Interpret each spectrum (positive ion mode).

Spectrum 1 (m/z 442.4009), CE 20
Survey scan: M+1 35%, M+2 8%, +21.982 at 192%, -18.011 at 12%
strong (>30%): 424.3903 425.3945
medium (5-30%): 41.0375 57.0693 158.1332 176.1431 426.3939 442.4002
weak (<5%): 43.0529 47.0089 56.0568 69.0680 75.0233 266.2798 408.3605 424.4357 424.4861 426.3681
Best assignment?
Level 4: C30H51NO | [M+H]+. It comes off at 19.8 min.
Peaks:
- m/z 41.0375 C3H5+
- m/z 43.0529 C3H7+
- m/z 57.0693 C4H9+
- m/z 176.1431 C12H18N+
- m/z 424.3903 C30H50N+
- m/z 442.4002 C30H52NO+ precursor

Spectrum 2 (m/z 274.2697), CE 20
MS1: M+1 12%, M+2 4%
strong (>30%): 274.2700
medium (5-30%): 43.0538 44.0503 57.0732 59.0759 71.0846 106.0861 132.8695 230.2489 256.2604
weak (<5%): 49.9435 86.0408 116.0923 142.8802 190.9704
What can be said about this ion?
Composition C16H36NO2+; not identified further. It comes off at 20.0 min.
Peaks:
- m/z 43.0538 C3H7+
- m/z 71.0846 C5H11+
- m/z 230.2489 C14H32NO+
- m/z 256.2604 C16H34NO+
- m/z 274.2700 C16H36NO2+ precursor

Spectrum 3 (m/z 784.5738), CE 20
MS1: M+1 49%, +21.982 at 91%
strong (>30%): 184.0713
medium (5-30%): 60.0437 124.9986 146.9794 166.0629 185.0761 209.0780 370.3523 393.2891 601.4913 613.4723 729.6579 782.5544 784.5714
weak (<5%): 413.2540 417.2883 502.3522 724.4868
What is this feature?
Likely formula C44H82NO8P ([M+H]+, ion C44H83NO8P+). Likely class: Glycerophospholipids. It comes off at 20.0 min.
Peaks:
- m/z 60.0437 C2H6NO+
- m/z 124.9986 C2H6O4P+
- m/z 184.0713 C5H15NO4P+
- m/z 209.0780 C11H13O4+
- m/z 502.3522 C23H53NO8P+
- m/z 613.4723 C32H70O8P+

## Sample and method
Organism: Homo sapiens
MS platform: Bruker TIMS tof MS
Material: urine
Extract: FASP filtrate
Run details: sample source: Urine; chromatography: Reversed phase; Bruker Intensity Solo 1.8 C18-2 (2.1 × 100 mm 1.8 μm 90 Å); factor: Metabolite peak Area
Dataset: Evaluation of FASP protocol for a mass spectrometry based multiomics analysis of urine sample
